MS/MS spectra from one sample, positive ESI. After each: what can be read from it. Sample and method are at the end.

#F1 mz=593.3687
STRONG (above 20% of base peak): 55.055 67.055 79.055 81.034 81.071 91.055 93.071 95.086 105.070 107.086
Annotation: The ion is C33H53O9+. Estimated probability 0.93. CE 27.5.
Peaks: 55.055 = C4H7+ | 67.055 = C5H7+ | 79.055 = C6H7+ | 81.034 = C5H5O+ | 81.071 = C6H9+ | 91.055 = C7H7+ | 93.071 = C7H9+ | 95.086 = C7H11+ | 105.070 = C8H9+ | 107.086 = C8H11+

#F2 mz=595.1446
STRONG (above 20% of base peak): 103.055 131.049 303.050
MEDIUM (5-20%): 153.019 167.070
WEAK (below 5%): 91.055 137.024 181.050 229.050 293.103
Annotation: The ion is C30H27O13+. Estimated probability 1.00. CE 27.5.
Peaks: 103.055 = C8H7+ | 131.049 = C9H7O+ | 153.019 = C7H5O4+ | 167.070 = C9H11O3+ | 293.103 = C15H17O6+ | 303.050 = C15H11O7+

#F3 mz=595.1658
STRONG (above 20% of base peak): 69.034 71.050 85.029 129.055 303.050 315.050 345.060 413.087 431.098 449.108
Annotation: The ion is C27H31O15+. Estimated probability 1.00. CE 27.5.
Peaks: 69.034 = C4H5O+ | 71.050 = C4H7O+ | 85.029 = C4H5O2+ | 129.055 = C6H9O3+ | 303.050 = C15H11O7+ | 315.050 = C16H11O7+ | 345.060 = C17H13O8+ | 413.087 = C21H17O9+ | 431.098 = C21H19O10+ | 449.108 = C21H21O11+

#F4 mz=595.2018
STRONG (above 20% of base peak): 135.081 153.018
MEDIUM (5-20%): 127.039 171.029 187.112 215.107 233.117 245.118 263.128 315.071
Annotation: The ion is C28H35O14+. Estimated probability 0.99. CE 27.5.
Peaks: 127.039 = C6H7O3+ | 135.081 = C9H11O+ | 153.018 = C7H5O4+ | 171.029 = C7H7O5+ | 187.112 = C13H15O+ | 215.107 = C14H15O2+ | 233.117 = C14H17O3+ | 245.118 = C15H17O3+ | 263.128 = C15H19O4+ | 315.071 = C13H15O9+

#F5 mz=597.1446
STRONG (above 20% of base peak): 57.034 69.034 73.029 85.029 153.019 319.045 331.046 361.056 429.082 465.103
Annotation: The ion is C26H29O16+. Estimated probability 1.00. CE 27.5.
Peaks: 57.034 = C3H5O+ | 69.034 = C4H5O+ | 73.029 = C3H5O2+ | 85.029 = C4H5O2+ | 153.019 = C7H5O4+ | 319.045 = C15H11O8+ | 331.046 = C16H11O8+ | 361.056 = C17H13O9+ | 429.082 = C21H17O10+ | 465.103 = C21H21O12+

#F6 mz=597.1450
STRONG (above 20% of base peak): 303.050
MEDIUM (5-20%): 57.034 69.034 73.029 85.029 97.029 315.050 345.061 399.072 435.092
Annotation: The ion is C26H29O16+. Class: Flavonoids. Estimated probability 1.00. CE 27.5.
Peaks: 57.034 = C3H5O+ | 69.034 = C4H5O+ | 73.029 = C3H5O2+ | 85.029 = C4H5O2+ | 97.029 = C5H5O2+ | 303.050 = C15H11O7+ | 315.050 = C16H11O7+ | 345.061 = C17H13O8+ | 399.072 = C20H15O9+ | 435.092 = C20H19O11+

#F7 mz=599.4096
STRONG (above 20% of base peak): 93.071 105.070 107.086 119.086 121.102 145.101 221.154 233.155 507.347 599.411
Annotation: The ion is C40H55O4+. Class: Prenol lipids. Estimated probability 0.96. CE 27.5.
Peaks: 93.071 = C7H9+ | 105.070 = C8H9+ | 107.086 = C8H11+ | 119.086 = C9H11+ | 121.102 = C9H13+ | 145.101 = C11H13+ | 221.154 = C14H21O2+ | 233.155 = C15H21O2+ | 507.347 = C33H47O4+ (C7H8 lost) | 599.411 = C40H55O4+ (precursor)

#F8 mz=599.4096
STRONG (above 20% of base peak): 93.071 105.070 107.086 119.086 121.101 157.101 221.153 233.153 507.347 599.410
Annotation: The ion is C40H55O4+. Estimated probability 0.96. CE 27.5.
Peaks: 93.071 = C7H9+ | 105.070 = C8H9+ | 107.086 = C8H11+ | 119.086 = C9H11+ | 121.101 = C9H13+ | 157.101 = C12H13+ | 221.153 = C14H21O2+ | 233.153 = C15H21O2+ | 507.347 = C33H47O4+ (C7H8 lost) | 599.410 = C40H55O4+ (precursor)

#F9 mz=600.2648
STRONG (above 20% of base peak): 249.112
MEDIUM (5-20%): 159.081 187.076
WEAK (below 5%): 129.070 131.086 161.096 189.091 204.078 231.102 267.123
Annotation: Likely formula C28H38O13 ([M+NH4]+, ion C28H42NO13+). Estimated probability 1.00. CE 27.5.
Peaks: 129.070 = C10H9+ | 131.086 = C10H11+ | 159.081 = C11H11O+ | 187.076 = C12H11O2+ | 249.112 = C14H17O4+
Structure candidates for C28H38O13 [M+NH4]+, most likely first: Lyoniresinol 9'-glucoside, COc1cc(C2c3c(cc(OC)c(O)c3OC)CC(CO)C2COC2OC(CO)C(O)C(O)C2O)cc(OC)c1O, p=26% | Lyoniresinol 9-glucoside, COc1cc(C2c3c(cc(OC)c(O)c3OC)CC(COC3OC(CO)C(O)C(O)C3O)C2CO)cc(OC)c1O, p=7% | none of these, p=67%

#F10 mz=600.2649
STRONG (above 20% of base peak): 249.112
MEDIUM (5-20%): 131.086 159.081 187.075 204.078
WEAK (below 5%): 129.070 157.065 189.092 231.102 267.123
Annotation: Likely formula C28H38O13 ([M+NH4]+, ion C28H42NO13+). Class: Lignan glycosides. Estimated probability 1.00. CE 27.5.
Peaks: 129.070 = C10H9+ | 131.086 = C10H11+ | 159.081 = C11H11O+ | 187.075 = C12H11O2+ | 249.112 = C14H17O4+
Structure candidates for C28H38O13 [M+NH4]+, most likely first: Lyoniresinol 9'-glucoside, COc1cc(C2c3c(cc(OC)c(O)c3OC)CC(CO)C2COC2OC(CO)C(O)C(O)C2O)cc(OC)c1O, p=26% | Lyoniresinol 9-glucoside, COc1cc(C2c3c(cc(OC)c(O)c3OC)CC(COC3OC(CO)C(O)C(O)C3O)C2CO)cc(OC)c1O, p=7% | none of these, p=67%

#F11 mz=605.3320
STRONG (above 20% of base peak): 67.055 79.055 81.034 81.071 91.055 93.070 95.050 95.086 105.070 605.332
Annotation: The ion is C33H49O10+. Estimated probability 0.96. CE 27.5.
Peaks: 67.055 = C5H7+ | 79.055 = C6H7+ | 81.034 = C5H5O+ | 81.071 = C6H9+ | 91.055 = C7H7+ | 93.070 = C7H9+ | 95.050 = C6H7O+ | 95.086 = C7H11+ | 105.070 = C8H9+ | 605.332 = C33H49O10+ (precursor)

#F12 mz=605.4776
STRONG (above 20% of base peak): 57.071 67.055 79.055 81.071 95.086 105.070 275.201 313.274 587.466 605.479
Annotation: The ion is C37H65O6+. Estimated probability 0.94. CE 27.5.
Peaks: 57.071 = C4H9+ | 67.055 = C5H7+ | 79.055 = C6H7+ | 81.071 = C6H9+ | 95.086 = C7H11+ | 105.070 = C8H9+ | 275.201 = C18H27O2+ | 313.274 = C19H37O3+ | 587.466 = C37H63O5+ (H2O lost) | 605.479 = C37H65O6+ (precursor)

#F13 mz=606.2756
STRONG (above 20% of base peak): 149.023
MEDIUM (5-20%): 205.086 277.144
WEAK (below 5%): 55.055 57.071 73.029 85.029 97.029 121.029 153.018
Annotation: Likely formula C27H40O14 ([M+NH4]+, ion C27H44NO14+). Estimated probability 0.99. CE 27.5.
Peaks: 149.023 = C8H5O3+ | 205.086 = C12H13O3+ | 277.144 = C16H21O4+

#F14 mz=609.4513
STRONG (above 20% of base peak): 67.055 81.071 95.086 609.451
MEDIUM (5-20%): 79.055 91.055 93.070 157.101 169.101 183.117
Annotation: The ion is C39H61O5+. Estimated probability 0.95. CE 27.5.
Peaks: 67.055 = C5H7+ | 79.055 = C6H7+ | 81.071 = C6H9+ | 91.055 = C7H7+ | 93.070 = C7H9+ | 95.086 = C7H11+ | 157.101 = C12H13+ | 169.101 = C13H13+ | 183.117 = C14H15+ | 609.451 = C39H61O5+ (precursor)

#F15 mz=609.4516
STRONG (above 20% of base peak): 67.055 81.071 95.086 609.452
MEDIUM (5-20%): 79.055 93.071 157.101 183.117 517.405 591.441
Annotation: The ion is C39H61O5+. Estimated probability 0.95. CE 27.5.
Peaks: 67.055 = C5H7+ | 79.055 = C6H7+ | 81.071 = C6H9+ | 93.071 = C7H9+ | 95.086 = C7H11+ | 157.101 = C12H13+ | 183.117 = C14H15+ | 517.405 = C36H53O2+ (C3H8O3 lost) | 591.441 = C39H59O4+ (H2O lost) | 609.452 = C39H61O5+ (precursor)

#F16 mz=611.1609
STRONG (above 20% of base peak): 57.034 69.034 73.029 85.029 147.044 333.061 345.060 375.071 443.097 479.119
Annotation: The ion is C27H31O16+. Class: Flavonoids. Estimated probability 1.00. CE 27.5.
Peaks: 57.034 = C3H5O+ | 69.034 = C4H5O+ | 73.029 = C3H5O2+ | 85.029 = C4H5O2+ | 147.044 = C9H7O2+ | 333.061 = C16H13O8+ | 345.060 = C17H13O8+ | 375.071 = C18H15O9+ | 443.097 = C22H19O10+ | 479.119 = C22H23O12+

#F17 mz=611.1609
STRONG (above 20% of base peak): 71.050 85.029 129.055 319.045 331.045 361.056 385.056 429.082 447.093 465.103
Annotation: The ion is C27H31O16+. Estimated probability 0.99. CE 27.5.
Peaks: 71.050 = C4H7O+ | 85.029 = C4H5O2+ | 129.055 = C6H9O3+ | 319.045 = C15H11O8+ | 331.045 = C16H11O8+ | 361.056 = C17H13O9+ | 385.056 = C19H13O9+ | 429.082 = C21H17O10+ | 447.093 = C21H19O11+ | 465.103 = C21H21O12+

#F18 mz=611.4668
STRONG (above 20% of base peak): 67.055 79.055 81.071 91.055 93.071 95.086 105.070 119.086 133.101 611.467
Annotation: The ion is C39H63O5+. Estimated probability 0.99. CE 27.5.
Peaks: 67.055 = C5H7+ | 79.055 = C6H7+ | 81.071 = C6H9+ | 91.055 = C7H7+ | 93.071 = C7H9+ | 95.086 = C7H11+ | 105.070 = C8H9+ | 119.086 = C9H11+ | 133.101 = C10H13+ | 611.467 = C39H63O5+ (precursor)

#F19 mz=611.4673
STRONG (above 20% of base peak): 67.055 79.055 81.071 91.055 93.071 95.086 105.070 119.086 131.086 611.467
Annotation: The ion is C39H63O5+. Estimated probability 0.99. CE 27.5.
Peaks: 67.055 = C5H7+ | 79.055 = C6H7+ | 81.071 = C6H9+ | 91.055 = C7H7+ | 93.071 = C7H9+ | 95.086 = C7H11+ | 105.070 = C8H9+ | 119.086 = C9H11+ | 131.086 = C10H11+ | 611.467 = C39H63O5+ (precursor)

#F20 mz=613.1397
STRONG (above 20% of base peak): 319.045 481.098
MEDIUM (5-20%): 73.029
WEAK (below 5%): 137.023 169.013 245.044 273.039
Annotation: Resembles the [M+H]+ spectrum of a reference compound (COc1cc(O)c2c(=O)c(OC3OC(CO)C(O)C(O)C3OC3OCC(O)C(O)C3O)c(-c3ccc(O)c(O)c3)oc2c1, m/z 611.1607); the precursor differs by +O -CH2. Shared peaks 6, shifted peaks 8. That gives C26H28O17 ([M+H]+). Treat the relationship as a lead only. CE 27.5.
Peaks: 73.029 = C3H5O2+ | 137.023 = C7H5O3+ | 169.013 = C7H5O5+ | 245.044 = C13H9O5+ | 273.039 = C14H9O6+ | 319.045 = C15H11O8+ | 481.098 = C21H21O13+

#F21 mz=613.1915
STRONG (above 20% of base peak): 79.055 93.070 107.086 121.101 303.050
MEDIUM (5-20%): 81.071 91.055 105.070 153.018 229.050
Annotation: The ion is C31H33O13+. Estimated probability 0.99. CE 27.5.
Peaks: 79.055 = C6H7+ | 81.071 = C6H9+ | 91.055 = C7H7+ | 93.070 = C7H9+ | 105.070 = C8H9+ | 107.086 = C8H11+ | 121.101 = C9H13+ | 153.018 = C7H5O4+ | 229.050 = C13H9O4+ | 303.050 = C15H11O7+

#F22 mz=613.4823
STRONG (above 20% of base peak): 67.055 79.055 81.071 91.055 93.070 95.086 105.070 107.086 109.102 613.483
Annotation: Likely formula C39H64O5 ([M+H]+, ion C39H65O5+). Class: Glycerolipids. Estimated probability 0.98. CE 27.5.
Peaks: 67.055 = C5H7+ | 79.055 = C6H7+ | 81.071 = C6H9+ | 91.055 = C7H7+ | 93.070 = C7H9+ | 95.086 = C7H11+ | 105.070 = C8H9+ | 107.086 = C8H11+ | 109.102 = C8H13+ | 613.483 = C39H65O5+ (precursor)

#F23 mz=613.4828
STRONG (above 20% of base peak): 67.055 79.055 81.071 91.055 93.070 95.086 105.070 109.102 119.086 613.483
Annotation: Likely formula C39H64O5 ([M+H]+, ion C39H65O5+). Class: Glycerolipids. Estimated probability 0.98. CE 27.5.
Peaks: 67.055 = C5H7+ | 79.055 = C6H7+ | 81.071 = C6H9+ | 91.055 = C7H7+ | 93.070 = C7H9+ | 95.086 = C7H11+ | 105.070 = C8H9+ | 109.102 = C8H13+ | 119.086 = C9H11+ | 613.483 = C39H65O5+ (precursor)

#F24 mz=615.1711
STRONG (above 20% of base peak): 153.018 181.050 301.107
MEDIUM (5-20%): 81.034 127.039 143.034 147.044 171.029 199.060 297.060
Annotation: The ion is C30H31O14+. Estimated probability 1.00. CE 27.5.
Peaks: 81.034 = C5H5O+ | 127.039 = C6H7O3+ | 143.034 = C6H7O4+ | 147.044 = C9H7O2+ | 153.018 = C7H5O4+ | 171.029 = C7H7O5+ | 181.050 = C9H9O4+ | 199.060 = C9H11O5+ | 297.060 = C13H13O8+ | 301.107 = C17H17O5+

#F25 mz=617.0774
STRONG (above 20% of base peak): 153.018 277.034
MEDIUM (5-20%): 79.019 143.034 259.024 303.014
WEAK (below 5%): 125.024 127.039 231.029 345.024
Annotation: The ion is C27H21O17+. Class: Tannins. Estimated probability 0.99. CE 27.5.
Peaks: 79.019 = C5H3O+ | 125.024 = C6H5O3+ | 127.039 = C6H7O3+ | 143.034 = C6H7O4+ | 153.018 = C7H5O4+ | 231.029 = C12H7O5+ | 259.024 = C13H7O6+ | 277.034 = C13H9O7+

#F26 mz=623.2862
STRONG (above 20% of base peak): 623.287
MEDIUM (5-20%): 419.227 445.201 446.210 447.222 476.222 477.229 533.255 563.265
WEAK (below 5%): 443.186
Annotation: Likely formula C36H38N4O6 ([M+H]+, ion C36H39N4O6+). Estimated probability 0.93. CE 27.5.
Peaks: 443.186 = C28H27O5+ | 445.201 = C28H29O5+ | 477.229 = C30H29N4O2+ | 533.255 = C33H33N4O3+ (C3H6O3 lost) | 563.265 = C34H35N4O4+ (C2H4O2 lost) | 623.287 = C36H39N4O6+ (precursor)

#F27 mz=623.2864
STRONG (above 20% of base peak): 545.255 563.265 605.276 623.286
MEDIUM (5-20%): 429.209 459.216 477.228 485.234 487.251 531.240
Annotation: Likely formula C36H38N4O6 ([M+H]+, ion C36H39N4O6+). Estimated probability 0.96. CE 27.5.
Peaks: 487.251 = C32H31N4O+ | 531.240 = C33H31N4O3+ (C3H8O3 lost) | 545.255 = C34H33N4O3+ (C2H6O3 lost) | 563.265 = C34H35N4O4+ (C2H4O2 lost) | 605.276 = C36H37N4O5+ (H2O lost) | 623.286 = C36H39N4O6+ (precursor)
Structure candidates for C36H38N4O6 [M+H]+, most likely first: C=Cc1c(C)c2cc3nc(cc4nc(cc5[nH]c(cc1[nH]2)c(C)c5CCC(=O)O)C(CCC(=O)O)=C4C)C(C)=C3C(C)OC(C)=O, p=10% | C=Cc1c(C)c2cc3nc(cc4nc(cc5[nH]c(cc1[nH]2)c(C)c5C(C)OC(C)=O)C(C)=C4CCC(=O)O)C(CCC(=O)O)=C3C, p=5% | none of these, p=85%

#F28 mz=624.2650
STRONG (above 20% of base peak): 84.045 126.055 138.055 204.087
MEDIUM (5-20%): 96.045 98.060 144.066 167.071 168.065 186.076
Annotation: The ion is C30H42NO13+. Estimated probability 1.00. CE 27.5.
Peaks: 84.045 = C4H6NO+ | 96.045 = C5H6NO+ | 98.060 = C5H8NO+ | 126.055 = C6H8NO2+ | 138.055 = C7H8NO2+ | 144.066 = C6H10NO3+ | 167.071 = C9H11O3+ | 168.065 = C8H10NO3+ | 186.076 = C8H12NO4+ | 204.087 = C8H14NO5+

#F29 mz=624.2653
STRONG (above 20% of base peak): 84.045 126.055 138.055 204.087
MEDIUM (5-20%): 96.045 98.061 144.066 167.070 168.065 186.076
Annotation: The ion is C30H42NO13+. Estimated probability 1.00. CE 27.5.
Peaks: 84.045 = C4H6NO+ | 96.045 = C5H6NO+ | 98.061 = C5H8NO+ | 126.055 = C6H8NO2+ | 138.055 = C7H8NO2+ | 144.066 = C6H10NO3+ | 167.070 = C9H11O3+ | 168.065 = C8H10NO3+ | 186.076 = C8H12NO4+ | 204.087 = C8H14NO5+

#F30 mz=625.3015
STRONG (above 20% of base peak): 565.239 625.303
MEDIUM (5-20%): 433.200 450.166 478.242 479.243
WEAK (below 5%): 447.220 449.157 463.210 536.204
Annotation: Not annotated. CE 27.5.

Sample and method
Organism listed for the study: Syzygium hancei
Acquired on: Q Exactive
Data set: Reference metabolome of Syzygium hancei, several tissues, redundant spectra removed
